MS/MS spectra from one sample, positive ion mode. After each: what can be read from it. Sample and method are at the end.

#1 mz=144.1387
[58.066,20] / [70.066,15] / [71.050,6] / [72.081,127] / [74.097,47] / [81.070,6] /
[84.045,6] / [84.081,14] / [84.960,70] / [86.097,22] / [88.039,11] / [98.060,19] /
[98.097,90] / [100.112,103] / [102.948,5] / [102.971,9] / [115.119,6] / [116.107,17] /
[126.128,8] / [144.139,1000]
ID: Ion C8H18NO+, likely [M+H]+ of C8H17NO; structure open. Estimated probability 0.90. Eluted at 35 s.
Structure candidates for C8H17NO [M+H]+, most likely first: 3-(diethylamino)butan-2-one, CCN(CC)C(C)C(C)=O 0.13 | not listed 0.87

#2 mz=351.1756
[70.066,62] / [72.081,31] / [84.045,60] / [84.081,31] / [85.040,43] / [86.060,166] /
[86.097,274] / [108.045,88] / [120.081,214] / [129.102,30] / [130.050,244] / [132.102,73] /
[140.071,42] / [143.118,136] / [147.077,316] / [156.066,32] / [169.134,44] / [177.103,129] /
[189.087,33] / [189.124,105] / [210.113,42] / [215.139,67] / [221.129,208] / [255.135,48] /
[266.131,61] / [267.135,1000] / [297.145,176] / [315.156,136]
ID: Ion C14H27N2O8+, likely [M+H]+ of C14H26N2O8; structure open. Likely class: Carboxylic acids and derivatives. Estimated probability 0.95. Eluted at 62 s.

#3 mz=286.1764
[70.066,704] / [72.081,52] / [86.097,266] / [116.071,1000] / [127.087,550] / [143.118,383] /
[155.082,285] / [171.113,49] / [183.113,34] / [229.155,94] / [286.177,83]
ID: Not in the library, but it fragments like H-Gly-Gly-Pro-OH (NCC(=O)NCC(=O)N1CCCC1C(=O)O) offset by +56.0626 = +C4H8. Ion C13H24N3O4+, neutral C13H23N3O4. Treat the relationship as a lead only. Eluted at 90 s.

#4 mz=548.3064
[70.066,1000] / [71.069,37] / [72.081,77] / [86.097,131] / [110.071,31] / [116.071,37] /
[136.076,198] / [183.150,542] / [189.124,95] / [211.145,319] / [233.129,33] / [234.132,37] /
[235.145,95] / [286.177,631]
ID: Composition C27H42N5O7+; not identified further. Likely class: Polypeptides. Estimated probability 1.00. Eluted at 233 s.

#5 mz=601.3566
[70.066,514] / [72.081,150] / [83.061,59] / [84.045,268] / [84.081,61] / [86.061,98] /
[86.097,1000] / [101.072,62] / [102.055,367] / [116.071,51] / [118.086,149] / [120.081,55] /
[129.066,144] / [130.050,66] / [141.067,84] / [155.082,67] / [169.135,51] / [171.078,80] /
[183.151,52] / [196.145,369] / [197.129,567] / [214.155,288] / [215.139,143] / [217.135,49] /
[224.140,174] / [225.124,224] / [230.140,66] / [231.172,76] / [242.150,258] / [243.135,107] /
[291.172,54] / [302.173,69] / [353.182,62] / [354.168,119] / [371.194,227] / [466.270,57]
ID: Ion C27H49N6O9+, likely [M+H]+ of C27H48N6O9; structure open. Likely class: Carboxylic acids and derivatives. Estimated probability 0.94. Eluted at 284 s.

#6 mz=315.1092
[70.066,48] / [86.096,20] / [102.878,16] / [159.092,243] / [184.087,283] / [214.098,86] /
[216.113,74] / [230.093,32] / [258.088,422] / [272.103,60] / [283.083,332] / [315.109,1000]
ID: Ion C15H15N4O4+, likely [M+H]+ of C15H14N4O4; structure open. Likely class: Pteridines and derivatives. Estimated probability 0.97. Eluted at 332 s.

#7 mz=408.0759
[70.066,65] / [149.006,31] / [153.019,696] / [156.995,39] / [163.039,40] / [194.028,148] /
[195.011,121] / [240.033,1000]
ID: Composition C18H18NO8S+; not identified further. Estimated probability 0.95. Eluted at 332 s.

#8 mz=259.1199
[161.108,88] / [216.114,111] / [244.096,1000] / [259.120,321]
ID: Formula C13H14N4O2 ([M+H]+), rings plus double bonds: 9. No structure assigned. Eluted at 395 s.

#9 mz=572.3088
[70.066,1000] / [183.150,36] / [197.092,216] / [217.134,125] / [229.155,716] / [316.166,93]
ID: Ion C29H42N5O7+, likely [M+H]+ of C29H41N5O7; structure open. Estimated probability 0.94. Eluted at 413 s.

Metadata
Source: Bacteroides thetaiotaomicron
Instrument: Q Exactive
Preparation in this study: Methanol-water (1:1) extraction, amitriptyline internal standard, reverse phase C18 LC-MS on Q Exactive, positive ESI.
Extract: methanol-water (1:1)
Method: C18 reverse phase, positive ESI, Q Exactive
Strain: VPI-5482
Material: culture supernatant
Dose: 20 uL
Time: 24 h
Medium: diluted BHI
Setting: anaerobic
Treatment: reference chemical mix
Data set: Bacteroides thetaiotaomicron
Accession: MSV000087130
